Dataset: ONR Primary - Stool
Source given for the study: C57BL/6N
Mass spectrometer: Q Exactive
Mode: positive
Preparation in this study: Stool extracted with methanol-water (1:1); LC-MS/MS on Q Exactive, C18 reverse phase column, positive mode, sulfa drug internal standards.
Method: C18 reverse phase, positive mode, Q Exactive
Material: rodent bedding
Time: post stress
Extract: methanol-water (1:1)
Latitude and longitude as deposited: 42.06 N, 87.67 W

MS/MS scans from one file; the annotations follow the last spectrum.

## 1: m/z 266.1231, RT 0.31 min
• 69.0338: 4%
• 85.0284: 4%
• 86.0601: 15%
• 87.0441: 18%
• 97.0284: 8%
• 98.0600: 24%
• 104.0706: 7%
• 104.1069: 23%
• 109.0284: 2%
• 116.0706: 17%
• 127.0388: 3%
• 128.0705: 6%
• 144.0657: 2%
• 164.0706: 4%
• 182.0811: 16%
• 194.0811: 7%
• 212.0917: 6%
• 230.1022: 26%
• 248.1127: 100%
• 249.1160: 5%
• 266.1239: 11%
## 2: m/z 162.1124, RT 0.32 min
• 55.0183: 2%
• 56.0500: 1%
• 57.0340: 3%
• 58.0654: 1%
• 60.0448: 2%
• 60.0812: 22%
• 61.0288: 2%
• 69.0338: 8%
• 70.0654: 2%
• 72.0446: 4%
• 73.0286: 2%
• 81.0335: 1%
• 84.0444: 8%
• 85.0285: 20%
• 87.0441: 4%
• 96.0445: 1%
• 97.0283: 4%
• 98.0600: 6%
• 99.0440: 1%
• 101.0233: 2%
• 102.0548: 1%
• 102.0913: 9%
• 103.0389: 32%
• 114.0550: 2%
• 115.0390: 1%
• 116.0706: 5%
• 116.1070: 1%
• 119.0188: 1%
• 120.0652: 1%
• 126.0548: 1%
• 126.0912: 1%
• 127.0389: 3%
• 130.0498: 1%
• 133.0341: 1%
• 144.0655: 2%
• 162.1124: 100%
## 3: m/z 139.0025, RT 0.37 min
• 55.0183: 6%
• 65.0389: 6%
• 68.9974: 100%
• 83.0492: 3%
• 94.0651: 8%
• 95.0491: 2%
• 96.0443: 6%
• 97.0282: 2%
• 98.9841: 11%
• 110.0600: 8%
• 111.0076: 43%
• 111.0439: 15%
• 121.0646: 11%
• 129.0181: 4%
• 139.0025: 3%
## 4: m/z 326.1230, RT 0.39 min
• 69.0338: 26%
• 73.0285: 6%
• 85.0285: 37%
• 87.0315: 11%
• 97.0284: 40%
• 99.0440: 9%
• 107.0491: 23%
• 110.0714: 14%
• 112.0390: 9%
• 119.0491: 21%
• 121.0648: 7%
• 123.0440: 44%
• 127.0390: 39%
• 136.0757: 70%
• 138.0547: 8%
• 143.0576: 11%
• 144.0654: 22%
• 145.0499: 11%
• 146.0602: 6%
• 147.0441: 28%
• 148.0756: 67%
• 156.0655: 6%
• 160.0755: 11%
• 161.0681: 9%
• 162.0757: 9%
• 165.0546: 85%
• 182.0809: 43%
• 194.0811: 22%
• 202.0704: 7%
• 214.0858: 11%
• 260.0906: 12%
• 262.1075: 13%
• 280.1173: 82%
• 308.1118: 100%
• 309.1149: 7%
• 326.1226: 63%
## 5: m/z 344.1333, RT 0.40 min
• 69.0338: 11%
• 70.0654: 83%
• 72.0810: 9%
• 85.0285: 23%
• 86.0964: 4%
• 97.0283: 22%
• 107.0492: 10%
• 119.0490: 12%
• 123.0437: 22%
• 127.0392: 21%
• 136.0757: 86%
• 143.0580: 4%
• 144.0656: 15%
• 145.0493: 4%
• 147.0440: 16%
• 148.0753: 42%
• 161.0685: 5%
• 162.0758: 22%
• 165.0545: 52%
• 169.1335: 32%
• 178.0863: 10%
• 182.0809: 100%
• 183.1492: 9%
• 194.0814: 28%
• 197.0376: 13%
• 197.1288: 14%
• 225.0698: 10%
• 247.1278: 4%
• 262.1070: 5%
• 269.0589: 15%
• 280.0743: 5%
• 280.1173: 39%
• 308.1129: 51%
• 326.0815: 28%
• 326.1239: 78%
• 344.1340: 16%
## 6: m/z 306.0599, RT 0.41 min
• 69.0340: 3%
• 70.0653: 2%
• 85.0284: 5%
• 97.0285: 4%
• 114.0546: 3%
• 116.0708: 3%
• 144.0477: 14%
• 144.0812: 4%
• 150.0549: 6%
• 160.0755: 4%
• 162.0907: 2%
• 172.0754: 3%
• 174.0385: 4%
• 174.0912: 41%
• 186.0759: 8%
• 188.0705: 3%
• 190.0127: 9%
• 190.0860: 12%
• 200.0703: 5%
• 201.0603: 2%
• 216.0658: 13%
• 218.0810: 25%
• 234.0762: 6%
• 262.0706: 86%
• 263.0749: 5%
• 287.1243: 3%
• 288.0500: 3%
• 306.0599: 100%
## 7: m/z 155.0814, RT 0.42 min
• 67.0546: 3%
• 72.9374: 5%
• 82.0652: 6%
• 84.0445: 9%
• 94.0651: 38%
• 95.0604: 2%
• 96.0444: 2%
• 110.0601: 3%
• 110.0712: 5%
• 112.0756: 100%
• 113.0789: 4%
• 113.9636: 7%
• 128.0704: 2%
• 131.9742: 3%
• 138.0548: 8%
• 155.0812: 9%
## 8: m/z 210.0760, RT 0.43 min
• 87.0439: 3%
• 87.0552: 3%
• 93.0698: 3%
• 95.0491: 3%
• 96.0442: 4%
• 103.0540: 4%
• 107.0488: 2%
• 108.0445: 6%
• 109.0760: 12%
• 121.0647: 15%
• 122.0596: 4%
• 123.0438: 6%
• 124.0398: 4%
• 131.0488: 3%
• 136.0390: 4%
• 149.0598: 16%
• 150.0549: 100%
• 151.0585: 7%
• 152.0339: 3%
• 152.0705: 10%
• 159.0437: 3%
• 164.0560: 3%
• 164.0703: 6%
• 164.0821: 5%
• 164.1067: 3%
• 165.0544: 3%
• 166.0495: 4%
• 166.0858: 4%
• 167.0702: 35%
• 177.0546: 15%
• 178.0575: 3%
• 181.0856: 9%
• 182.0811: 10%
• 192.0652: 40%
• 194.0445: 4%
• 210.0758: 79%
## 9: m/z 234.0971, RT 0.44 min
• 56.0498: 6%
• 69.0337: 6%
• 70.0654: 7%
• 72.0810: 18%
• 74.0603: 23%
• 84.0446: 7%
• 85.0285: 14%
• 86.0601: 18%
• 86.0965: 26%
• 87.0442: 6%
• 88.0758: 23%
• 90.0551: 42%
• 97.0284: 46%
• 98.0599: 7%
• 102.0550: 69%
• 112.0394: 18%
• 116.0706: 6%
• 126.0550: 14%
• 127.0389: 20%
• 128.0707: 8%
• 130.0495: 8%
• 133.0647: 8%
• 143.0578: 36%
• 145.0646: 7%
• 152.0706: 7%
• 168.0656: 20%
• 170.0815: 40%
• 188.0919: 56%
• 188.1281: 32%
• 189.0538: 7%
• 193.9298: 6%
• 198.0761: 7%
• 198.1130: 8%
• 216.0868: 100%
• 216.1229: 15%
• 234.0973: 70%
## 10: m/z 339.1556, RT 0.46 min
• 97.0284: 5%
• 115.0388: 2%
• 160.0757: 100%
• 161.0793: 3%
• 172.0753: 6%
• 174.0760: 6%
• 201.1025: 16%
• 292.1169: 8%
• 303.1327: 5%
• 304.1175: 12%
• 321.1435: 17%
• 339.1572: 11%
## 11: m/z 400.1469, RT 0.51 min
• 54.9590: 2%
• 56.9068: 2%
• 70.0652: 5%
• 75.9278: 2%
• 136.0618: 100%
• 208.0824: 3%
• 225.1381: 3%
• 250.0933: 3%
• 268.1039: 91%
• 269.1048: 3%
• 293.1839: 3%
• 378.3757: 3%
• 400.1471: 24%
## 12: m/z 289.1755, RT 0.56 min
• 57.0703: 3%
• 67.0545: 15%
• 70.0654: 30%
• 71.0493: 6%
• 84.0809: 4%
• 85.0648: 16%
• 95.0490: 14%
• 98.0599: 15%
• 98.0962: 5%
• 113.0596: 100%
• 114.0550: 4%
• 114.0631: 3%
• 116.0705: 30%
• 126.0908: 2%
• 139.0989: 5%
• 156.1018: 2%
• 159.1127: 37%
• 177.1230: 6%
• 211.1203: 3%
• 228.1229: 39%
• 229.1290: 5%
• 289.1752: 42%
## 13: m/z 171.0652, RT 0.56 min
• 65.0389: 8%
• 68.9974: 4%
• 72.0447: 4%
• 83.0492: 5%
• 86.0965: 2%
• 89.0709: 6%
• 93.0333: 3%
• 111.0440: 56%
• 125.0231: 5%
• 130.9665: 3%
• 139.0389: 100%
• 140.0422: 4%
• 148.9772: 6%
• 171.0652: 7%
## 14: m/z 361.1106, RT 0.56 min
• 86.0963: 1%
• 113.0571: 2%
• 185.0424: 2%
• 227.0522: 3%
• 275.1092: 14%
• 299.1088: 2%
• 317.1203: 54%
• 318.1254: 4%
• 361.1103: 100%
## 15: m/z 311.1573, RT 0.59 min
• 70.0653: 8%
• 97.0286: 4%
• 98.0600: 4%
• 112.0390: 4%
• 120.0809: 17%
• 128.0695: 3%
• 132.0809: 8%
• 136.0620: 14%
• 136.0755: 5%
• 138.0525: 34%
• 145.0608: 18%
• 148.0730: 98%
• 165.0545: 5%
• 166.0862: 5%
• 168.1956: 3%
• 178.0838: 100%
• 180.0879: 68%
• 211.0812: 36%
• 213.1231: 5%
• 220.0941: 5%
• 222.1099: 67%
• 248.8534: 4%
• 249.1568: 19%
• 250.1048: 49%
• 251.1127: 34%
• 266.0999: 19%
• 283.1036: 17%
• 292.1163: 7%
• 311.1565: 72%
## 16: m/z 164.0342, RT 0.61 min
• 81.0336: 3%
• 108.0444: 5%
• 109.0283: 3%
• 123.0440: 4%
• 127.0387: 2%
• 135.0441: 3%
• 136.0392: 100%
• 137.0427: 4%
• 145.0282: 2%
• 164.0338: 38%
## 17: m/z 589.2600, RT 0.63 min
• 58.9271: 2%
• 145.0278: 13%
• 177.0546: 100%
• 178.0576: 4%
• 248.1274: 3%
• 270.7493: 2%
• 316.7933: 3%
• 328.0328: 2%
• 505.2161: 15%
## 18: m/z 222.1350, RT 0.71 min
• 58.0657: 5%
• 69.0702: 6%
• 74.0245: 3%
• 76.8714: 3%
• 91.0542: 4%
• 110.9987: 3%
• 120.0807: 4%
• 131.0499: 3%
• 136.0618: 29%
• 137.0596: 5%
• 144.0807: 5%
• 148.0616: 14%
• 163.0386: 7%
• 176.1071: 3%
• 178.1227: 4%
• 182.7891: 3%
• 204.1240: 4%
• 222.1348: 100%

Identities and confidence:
1 (266.1231): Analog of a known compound (O=CC(NCC(O)C(O)CO)C(O)C(O)C(O)CO); mass difference -18.0106, -H2O. (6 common, 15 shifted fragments) That gives C10H20NO7+. The link is tentative.
Annotated peaks: 266.1239 precursor | 248.1127 C10H18NO6+ loss of H2O | 230.1022 C10H16NO5+ loss of 2 H2O | 212.0917 C10H14NO4+ loss of 3 H2O | 194.0811 C10H12NO3+ loss of H8O4 | 182.0811 C9H12NO3+ loss of CH8O4 | 164.0706 C9H10NO2+ | 144.0657 C6H10NO3+ | 128.0705 C6H10NO2+ | 127.0388 C6H7O3+ | 116.0706 C5H10NO2+ | 109.0284 C6H5O2+ | 104.0706 C4H10NO2+ | 98.0600 C5H8NO+ | 97.0284 C5H5O2+ | 87.0441 C4H7O2+ | 86.0601 C4H8NO+ | 85.0284 C4H5O2+ | 69.0338 C4H5O+
2 (162.1124): Ion formula C7H16NO3+; adduct and structure open.
Annotated peaks: 162.1124 precursor | 116.0706 C5H10NO2+ loss of C2H6O | 114.0550 C5H8NO2+ loss of C2H8O | 103.0389 C4H7O3+ loss of C3H9N | 102.0913 C5H12NO+ loss of C2H4O2 | 99.0440 C5H7O2+ loss of C2H9NO | 98.0600 C5H8NO+ loss of C2H8O2 | 87.0441 C4H7O2+ loss of C3H9NO | 85.0285 C4H5O2+ loss of C3H11NO | 84.0444 C4H6NO+ loss of C3H10O2 | 73.0286 C3H5O2+ loss of C4H11NO | 72.0446 C3H6NO+ loss of C4H10O2 | 70.0654 C4H8N+ loss of C3H8O3 | 69.0338 C4H5O+ loss of C3H11NO2 | 61.0288 C2H5O2+ | 60.0812 C3H10N+ | 60.0448 C2H6NO+ | 58.0654 C3H8N+ | 57.0340 C3H5O+ | 55.0183 C3H3O+
3 (139.0025): Ion formula C6H3O4+; adduct and structure open. Confidence 0.99.
Ranked candidates for C6H4O5 [M+H-H2O]+: 4-hydroxy-6-oxopyran-3-carboxylic acid, O=C(O)c1coc(=O)cc1O 0.12 | 2-hydroxy-6-oxopyran-4-carboxylic acid, O=C(O)c1cc(O)oc(=O)c1 0.09 | 4-hydroxy-6-oxopyran-2-carboxylic acid, O=C(O)c1cc(O)cc(=O)o1 0.08 | none of these 0.71
Annotated peaks: 139.0025 precursor | 111.0076 C5H3O3+ loss of CO | 68.9974 C3HO2+ loss of C3H2O2 | 55.0183 C3H3O+ loss of C3O3
4 (326.1230): Ion formula C15H20NO7+; adduct and structure open. Likely class: Carboxylic acids and derivatives. Confidence 1.00.
Annotated peaks: 326.1226 precursor | 308.1118 C15H18NO6+ loss of H2O | 280.1173 C14H18NO5+ loss of CH2O2 | 262.1075 C14H16NO4+ loss of CH2O2 + H2O | 260.0906 C14H14NO4+ loss of CH6O3 | 214.0858 C13H12NO2+ | 202.0704 C8H12NO5+ | 194.0811 C10H12NO3+ | 182.0809 C9H12NO3+ | 165.0546 C9H9O3+ | 162.0757 C6H12NO4+ | 160.0755 C10H10NO+ | 156.0655 C7H10NO3+ | 148.0756 C9H10NO+ | 147.0441 C9H7O2+ | 146.0602 C9H8NO+ | 145.0499 C6H9O4+ | 144.0654 C6H10NO3+ | 138.0547 C7H8NO2+ | 136.0757 C8H10NO+ | 127.0390 C6H7O3+ | 123.0440 C7H7O2+ | 121.0648 C8H9O+ | 119.0491 C8H7O+ | 112.0390 C5H6NO2+ | 107.0491 C7H7O+ | 99.0440 C5H7O2+ | 97.0284 C5H5O2+ | 85.0285 C4H5O2+ | 73.0285 C3H5O2+ | 69.0338 C4H5O+
5 (344.1333): Ion formula C15H22NO8+; adduct and structure open. Likely class: Carboxylic acids and derivatives. Confidence 1.00.
Annotated peaks: 344.1340 precursor | 326.1239 C15H20NO7+ loss of H2O | 308.1129 C15H18NO6+ loss of 2 H2O | 280.1173 C14H18NO5+ loss of CH2O2 + H2O | 262.1070 C14H16NO4+ loss of CH6O4 | 194.0814 C10H12NO3+ | 182.0809 C9H12NO3+ | 178.0863 C10H12NO2+ | 165.0545 C9H9O3+ | 162.0758 C6H12NO4+ | 148.0753 C9H10NO+ | 147.0440 C9H7O2+ | 145.0493 C6H9O4+ | 144.0656 C6H10NO3+ | 136.0757 C8H10NO+ | 127.0392 C6H7O3+ | 123.0437 C7H7O2+ | 119.0490 C8H7O+ | 107.0492 C7H7O+ | 97.0283 C5H5O2+ | 86.0964 C5H12N+ | 85.0285 C4H5O2+ | 72.0810 C4H10N+ | 70.0654 C4H8N+ | 69.0338 C4H5O+
6 (306.0599): Level 4: C14H11NO7 | [M+H]+.
Annotated peaks: 306.0599 precursor | 262.0706 C13H12NO5+ loss of CO2 | 234.0762 C12H12NO4+ loss of C2O3 | 218.0810 C12H12NO3+ loss of C2O4 | 216.0658 C12H10NO3+ loss of C2H2O4 | 200.0703 C12H10NO2+ | 190.0860 C11H12NO2+ | 188.0705 C11H10NO2+ | 174.0912 C11H12NO+ | 160.0755 C10H10NO+ | 150.0549 C8H8NO2+ | 144.0812 C10H10N+ | 97.0285 C5H5O2+ | 85.0284 C4H5O2+
7 (155.0814): C7H11N2O2+; most likely C7H10N2O2 as [M+H]+. No structure assigned.
Annotated peaks: 155.0812 precursor | 138.0548 C7H8NO2+ loss of NH3 | 112.0756 C6H10NO+ loss of HNCO | 94.0651 C6H8N+ loss of CH3NO2 | 84.0445 C4H6NO+ loss of C3H5NO | 82.0652 C5H8N+ loss of C2H3NO2
8 (210.0760): C10H12NO4+; most likely C10H11NO4 as [M+H]+. No structure assigned. Confidence 0.84.
Annotated peaks: 210.0758 precursor | 194.0445 C9H8NO4+ loss of CH4 | 192.0652 C10H10NO3+ loss of H2O | 182.0811 C9H12NO3+ loss of CO | 167.0702 C9H11O3+ loss of HNCO | 164.0703 C9H10NO2+ loss of CH2O2 | 152.0705 C8H10NO2+ loss of C2H2O2 | 150.0549 C8H8NO2+ loss of C2H4O2 | 149.0598 C9H9O2+ loss of CH3NO2 | 124.0398 C6H6NO2+ loss of C4H6O2 | 123.0438 C7H7O2+ loss of C3H5NO2 | 121.0647 C8H9O+ loss of C2H3NO3 | 108.0445 C6H6NO+
9 (234.0971): Ion formula C9H16NO6+; adduct and structure open. Likely class: Carboxylic acids and derivatives. Confidence 1.00.
Annotated peaks: 234.0973 precursor | 216.0868 C9H14NO5+ loss of H2O | 198.0761 C9H12NO4+ loss of 2 H2O | 188.0919 C8H14NO4+ loss of CH2O2 | 170.0815 C8H12NO3+ loss of CH2O2 + H2O | 168.0656 C8H10NO3+ loss of CH6O3 | 152.0706 C8H10NO2+ loss of CH6O4 | 130.0495 C5H8NO3+ | 128.0707 C6H10NO2+ | 127.0389 C6H7O3+ | 126.0550 C6H8NO2+ | 116.0706 C5H10NO2+ | 112.0394 C5H6NO2+ | 102.0550 C4H8NO2+ | 98.0599 C5H8NO+ | 97.0284 C5H5O2+ | 90.0551 C3H8NO2+ | 88.0758 C4H10NO+ | 87.0442 C4H7O2+ | 86.0965 C5H12N+ | 86.0601 C4H8NO+ | 85.0285 C4H5O2+ | 84.0446 C4H6NO+ | 74.0603 C3H8NO+ | 72.0810 C4H10N+ | 70.0654 C4H8N+ | 69.0337 C4H5O+ | 56.0498 C3H6N+
10 (339.1556): C16H23N2O6+; most likely C16H22N2O6 as [M+H]+. No structure assigned.
Ranked candidates for C16H22N2O6 [M+H]+: Oc1ccc2[nH]cc(CCNCC3(O)OCC(O)C(O)C3O)c2c1 0.11 | OCC1OC(O)C(NCCc2c[nH]c3ccc(O)cc23)C(O)C1O (in silico) 0.04 | OCC1OC(NCCc2c[nH]c3ccc(O)cc23)C(O)C(O)C1O (in silico) 0.04 | none of these 0.81
Annotated peaks: 339.1572 precursor | 321.1435 C16H21N2O5+ loss of H2O | 304.1175 C16H18NO5+ loss of H2O + NH3 | 303.1327 C16H19N2O4+ loss of 2 H2O | 292.1169 C15H18NO5+ loss of CH5NO | 201.1025 C12H13N2O+ | 174.0760 C7H12NO4+ | 172.0753 C11H10NO+ | 160.0757 C10H10NO+ | 97.0284 C5H5O2+
11 (400.1469): C15H22N5O8+; most likely C15H21N5O8 as [M+H]+. No structure assigned.
Ranked candidates for C15H21N5O8 [M+H]+: OCC1OC(Nc2ncnc3c2ncn3C2OC(CO)C(O)C2O)C(O)C1O 0.17 | Nc1ncnc2c1ncn2C1OC(COC2OC(CO)C(O)C2O)C(O)C1O 0.04 | none of these 0.79
Annotated peaks: 400.1471 precursor | 268.1039 C10H14N5O4+ | 136.0618 C5H6N5+ | 70.0652 C4H8N+
12 (289.1755): Ion formula C13H25N2O5+; adduct and structure open.
Ranked candidates for C13H24N2O5 [M+H]+: CC(=CC(=O)NCCCC(C(=O)O)[N+](C)(C)[O-])CCO (in silico) 0.11 | CC(=CC(=O)N(O)CCCC(C(=O)O)N(C)C)CCO (in silico) 0.04 | none of these 0.85
Annotated peaks: 289.1752 precursor | 228.1229 C11H18NO4+ loss of C2H7NO | 177.1230 C7H17N2O3+ | 159.1127 C7H15N2O2+ | 116.0705 C5H10NO2+ | 114.0550 C5H8NO2+ | 113.0596 C6H9O2+ | 98.0962 C6H12N+ | 98.0599 C5H8NO+ | 95.0490 C6H7O+ | 85.0648 C5H9O+ | 84.0809 C5H10N+ | 71.0493 C4H7O+ | 70.0654 C4H8N+ | 67.0545 C5H7+
13 (171.0652): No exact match. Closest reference: 2,6-Dimethoxy-4-methylphenol, COc1cc(C)cc(OC)c1O ([M+H]+ 169.0859), shifted by +1.9793 (+O -CH2). (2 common, 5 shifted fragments) That gives C8H10O4 ([M+H]+). The formula is firmer than the structure.
Annotated peaks: 171.0652 precursor | 139.0389 C7H7O3+ loss of CH4O | 111.0440 C6H7O2+ loss of C2H4O2 | 93.0333 C6H5O+ loss of C2H6O3 | 83.0492 C5H7O+ loss of C3H4O3 | 65.0389 C5H5+
14 (361.1106): C13H22NaO10+; most likely C13H22O10 as [M+Na]+. No structure assigned.
Annotated peaks: 361.1103 precursor | 317.1203 C12H22NaO8+ loss of CO2 | 299.1088 C12H20NaO7+ loss of CH2O3 | 275.1092 C10H20NaO7+ loss of C3H2O3 | 227.0522 C8H12NaO6+ | 113.0571 C4H10NaO2+
15 (311.1573): Ion formula C13H24N2NaO5+; adduct and structure open. Likely class: Carboxylic acids and derivatives. Another ion of the same compound would help confirm this.
Annotated peaks: 311.1565 precursor | 266.0999 C11H17NNaO5+ loss of C2H7N | 250.1048 C11H17NNaO4+ loss of C2H7NO | 249.1568 C12H22N2NaO2+ loss of CH2O3 | 222.1099 C10H17NNaO3+ loss of C3H7NO2 | 220.0941 C10H15NNaO3+ loss of C3H9NO2 | 213.1231 C10H17N2O3+ loss of C3H7NaO2 | 178.0838 C8H13NNaO2+ | 166.0862 C9H12NO2+ | 165.0545 C9H9O3+ | 148.0730 C7H11NNaO+ | 145.0608 C5H9N2O3+ | 138.0525 C5H9NNaO2+ | 136.0755 C8H10NO+ | 132.0809 C9H10N+ | 120.0809 C8H10N+ | 112.0390 C5H6NO2+ | 98.0600 C5H8NO+ | 97.0286 C5H5O2+ | 70.0653 C4H8N+
16 (164.0342): Ion formula C8H6NO3+; adduct and structure open.
Ranked candidates for C8H5NO3 [M+H]+: 6-hydroxy-1,3-benzoxazole-2-carbaldehyde, O=Cc1nc2ccc(O)cc2o1 0.24 | 5-hydroxy-1,3-benzoxazole-2-carbaldehyde, O=Cc1nc2cc(O)ccc2o1 0.12 | none of these 0.64
Annotated peaks: 164.0338 precursor | 136.0392 C7H6NO2+ loss of CO | 108.0444 C6H6NO+ loss of C2O2
17 (589.2600): Unknown.
18 (222.1350): C10H16N5O+; most likely C10H15N5O as [M+H]+. No structure assigned. Likely class: Imidazopyrimidines. Confidence 0.92.
Ranked candidates for C10H15N5O [M+H]+: Dihydrozeatin, CC(CO)CCNc1nc[nH]c2ncnc1-2 0.44 | none of these 0.56
Annotated peaks: 222.1348 precursor | 204.1240 C10H14N5+ loss of H2O | 148.0616 C6H6N5+ loss of C4H10O | 136.0618 C5H6N5+ loss of C5H10O | 120.0807 C8H10N+ | 91.0542 C7H7+ | 69.0702 C5H9+ | 58.0657 C3H8N+
